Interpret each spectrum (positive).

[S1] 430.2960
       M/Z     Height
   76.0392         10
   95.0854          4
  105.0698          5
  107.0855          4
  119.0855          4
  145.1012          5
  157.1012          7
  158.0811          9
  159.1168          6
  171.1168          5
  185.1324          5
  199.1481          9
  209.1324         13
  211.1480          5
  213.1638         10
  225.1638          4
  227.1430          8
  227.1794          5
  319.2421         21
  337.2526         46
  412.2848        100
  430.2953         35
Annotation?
The ion is C26H40NO4+. Likely class: Steroids and steroid derivatives. (p = 1.00). RT = 12.2 min.
Peak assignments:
76.0392: C2H6NO2+
105.0698: C8H9+
107.0855: C8H11+
119.0855: C9H11+
145.1012: C11H13+
157.1012: C12H13+
158.0811: C7H12NO3+
159.1168: C12H15+
171.1168: C13H15+
185.1324: C14H17+
199.1481: C15H19+
209.1324: C16H17+
211.1480: C16H19+
213.1638: C16H21+
225.1638: C17H21+
227.1430: C16H19O+
227.1794: C17H23+
319.2421: C24H31+
337.2526: C24H33O+ (C2H7NO3 lost)
412.2848: C26H38NO3+ (H2O lost)
430.2953: C26H40NO4+ (precursor)

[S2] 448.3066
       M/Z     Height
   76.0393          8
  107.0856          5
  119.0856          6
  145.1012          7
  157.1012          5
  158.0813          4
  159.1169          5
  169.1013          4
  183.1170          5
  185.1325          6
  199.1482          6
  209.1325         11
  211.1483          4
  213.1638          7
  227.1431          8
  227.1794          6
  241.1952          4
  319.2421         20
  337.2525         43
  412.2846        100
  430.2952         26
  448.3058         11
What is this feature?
The ion is C26H42NO5+. Likely class: Steroids and steroid derivatives. (p = 1.00). RT = 12.2 min.
Peak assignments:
76.0393: C2H6NO2+
107.0856: C8H11+
119.0856: C9H11+
145.1012: C11H13+
157.1012: C12H13+
159.1169: C12H15+
183.1170: C14H15+
185.1325: C14H17+
199.1482: C15H19+
209.1325: C16H17+
211.1483: C16H19+
213.1638: C16H21+
227.1431: C16H19O+
227.1794: C17H23+
319.2421: C24H31+
337.2525: C24H33O+
412.2846: C26H38NO3+ (2 H2O lost)
430.2952: C26H40NO4+ (H2O lost)
448.3058: C26H42NO5+ (precursor)

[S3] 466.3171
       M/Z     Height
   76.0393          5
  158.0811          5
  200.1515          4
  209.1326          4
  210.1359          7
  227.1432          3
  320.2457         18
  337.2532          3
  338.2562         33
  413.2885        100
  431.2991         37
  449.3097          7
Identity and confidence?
The ion is C26H44NO6+. Likely class: Steroids and steroid derivatives. (p = 0.94). RT = 12.2 min.
Peak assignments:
76.0393: C2H6NO2+
158.0811: C7H12NO3+
209.1326: C16H17+
413.2885: C23H41O6+ (C3H3N lost)

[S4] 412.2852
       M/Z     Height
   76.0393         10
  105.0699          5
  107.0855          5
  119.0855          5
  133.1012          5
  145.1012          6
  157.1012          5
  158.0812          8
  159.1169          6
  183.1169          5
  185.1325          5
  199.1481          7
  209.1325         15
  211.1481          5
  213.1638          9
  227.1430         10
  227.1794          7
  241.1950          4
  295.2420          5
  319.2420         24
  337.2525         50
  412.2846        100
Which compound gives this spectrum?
The ion is C26H38NO3+. Likely class: Steroids and steroid derivatives. May be an in-source fragment. (p = 0.99). RT = 12.3 min.
Peak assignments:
76.0393: C2H6NO2+
105.0699: C8H9+
107.0855: C8H11+
119.0855: C9H11+
133.1012: C10H13+
145.1012: C11H13+
157.1012: C12H13+
158.0812: C7H12NO3+
159.1169: C12H15+
183.1169: C14H15+
185.1325: C14H17+
199.1481: C15H19+
209.1325: C16H17+
211.1481: C16H19+
213.1638: C16H21+
227.1430: C16H19O+
227.1794: C17H23+
241.1950: C18H25+
295.2420: C22H31+
319.2420: C24H31+ (C2H7NO3 lost)
337.2525: C24H33O+ (C2H5NO2 lost)
412.2846: C26H38NO3+ (precursor)

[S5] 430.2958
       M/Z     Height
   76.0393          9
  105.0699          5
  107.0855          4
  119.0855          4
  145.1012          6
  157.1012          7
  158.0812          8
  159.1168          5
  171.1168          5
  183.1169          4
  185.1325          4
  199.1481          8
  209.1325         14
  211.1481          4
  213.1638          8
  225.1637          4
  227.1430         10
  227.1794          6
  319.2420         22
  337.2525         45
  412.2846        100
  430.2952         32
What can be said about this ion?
The ion is C26H40NO4+. Likely class: Steroids and steroid derivatives. (p = 1.00). RT = 12.3 min.
Peak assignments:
76.0393: C2H6NO2+
105.0699: C8H9+
107.0855: C8H11+
119.0855: C9H11+
145.1012: C11H13+
157.1012: C12H13+
158.0812: C7H12NO3+
159.1168: C12H15+
171.1168: C13H15+
183.1169: C14H15+
185.1325: C14H17+
199.1481: C15H19+
209.1325: C16H17+
211.1481: C16H19+
213.1638: C16H21+
225.1637: C17H21+
227.1430: C16H19O+
227.1794: C17H23+
319.2420: C24H31+
337.2525: C24H33O+ (C2H7NO3 lost)
412.2846: C26H38NO3+ (H2O lost)
430.2952: C26H40NO4+ (precursor)

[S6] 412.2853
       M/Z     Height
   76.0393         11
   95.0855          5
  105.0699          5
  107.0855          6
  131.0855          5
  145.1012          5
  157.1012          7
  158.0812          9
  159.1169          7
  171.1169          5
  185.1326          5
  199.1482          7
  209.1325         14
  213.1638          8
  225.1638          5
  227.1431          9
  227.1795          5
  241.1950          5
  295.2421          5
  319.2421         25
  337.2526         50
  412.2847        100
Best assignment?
The ion is C26H38NO3+. Likely class: Steroids and steroid derivatives. May be an in-source fragment. (p = 0.99). RT = 12.3 min.
Peak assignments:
76.0393: C2H6NO2+
95.0855: C7H11+
105.0699: C8H9+
107.0855: C8H11+
131.0855: C10H11+
145.1012: C11H13+
157.1012: C12H13+
158.0812: C7H12NO3+
159.1169: C12H15+
171.1169: C13H15+
185.1326: C14H17+
199.1482: C15H19+
209.1325: C16H17+
213.1638: C16H21+
225.1638: C17H21+
227.1431: C16H19O+
227.1795: C17H23+
241.1950: C18H25+
295.2421: C22H31+
319.2421: C24H31+ (C2H7NO3 lost)
337.2526: C24H33O+ (C2H5NO2 lost)
412.2847: C26H38NO3+ (precursor)

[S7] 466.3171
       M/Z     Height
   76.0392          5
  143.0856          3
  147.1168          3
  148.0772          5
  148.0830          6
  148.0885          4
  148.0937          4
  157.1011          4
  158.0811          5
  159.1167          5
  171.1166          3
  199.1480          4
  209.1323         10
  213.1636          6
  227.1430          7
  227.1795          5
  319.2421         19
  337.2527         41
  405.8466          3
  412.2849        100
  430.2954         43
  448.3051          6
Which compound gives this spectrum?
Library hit: glycocholic acid; C26H43NO6; [M+H]+; CC(CCC(=O)NCC(=O)O)C1CCC2C3C(O)CC4CC(O)CCC4(C)C3CC(O)C12C. (Lipids and lipid-like molecules / Steroids and steroid derivatives). RT = 12.3 min.
Peak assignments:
76.0392: C2H6NO2+
147.1168: C11H15+
157.1011: C12H13+
158.0811: C7H12NO3+ from *C(C)CCC(=O)NCC(=O)O
159.1167: C12H15+
171.1166: C13H15+
199.1480: C15H19+
209.1323: C16H17+
213.1636: C16H21+
227.1430: C16H19O+
227.1795: C17H23+
319.2421: C24H31+
337.2527: C24H33O+
412.2849: C26H38NO3+ (3 H2O lost)
430.2954: C26H40NO4+ (2 H2O lost)
448.3051: C26H42NO5+ (H2O lost)

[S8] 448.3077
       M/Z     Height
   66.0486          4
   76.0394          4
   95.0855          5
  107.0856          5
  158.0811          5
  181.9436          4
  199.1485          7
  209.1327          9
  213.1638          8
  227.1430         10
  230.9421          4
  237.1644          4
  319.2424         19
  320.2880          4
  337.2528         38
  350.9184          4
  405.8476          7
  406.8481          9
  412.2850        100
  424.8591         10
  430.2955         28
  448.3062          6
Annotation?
The ion is C26H42NO5+. Likely class: Steroids and steroid derivatives. (p = 1.00). RT = 12.3 min.
Peak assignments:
76.0394: C2H6NO2+
95.0855: C7H11+
107.0856: C8H11+
158.0811: C7H12NO3+
199.1485: C15H19+
209.1327: C16H17+
213.1638: C16H21+
227.1430: C16H19O+
237.1644: C18H21+
319.2424: C24H31+
337.2528: C24H33O+
412.2850: C26H38NO3+ (2 H2O lost)
430.2955: C26H40NO4+ (H2O lost)
448.3062: C26H42NO5+ (precursor)

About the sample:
Organism or sample type: Escherichia coli
Mass spectrometer: Orbitrap Fusion Lumos
Preparation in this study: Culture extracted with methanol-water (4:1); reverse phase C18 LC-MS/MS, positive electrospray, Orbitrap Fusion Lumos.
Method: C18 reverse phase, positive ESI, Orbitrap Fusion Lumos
Extract: methanol-water (4:1)
Material: bacterial culture
Genotype: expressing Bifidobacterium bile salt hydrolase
Bile acid set: conjugated (TG)
Strain: BL21(DE3)
Treatment: taurocholic acid and glycocholic acid
Data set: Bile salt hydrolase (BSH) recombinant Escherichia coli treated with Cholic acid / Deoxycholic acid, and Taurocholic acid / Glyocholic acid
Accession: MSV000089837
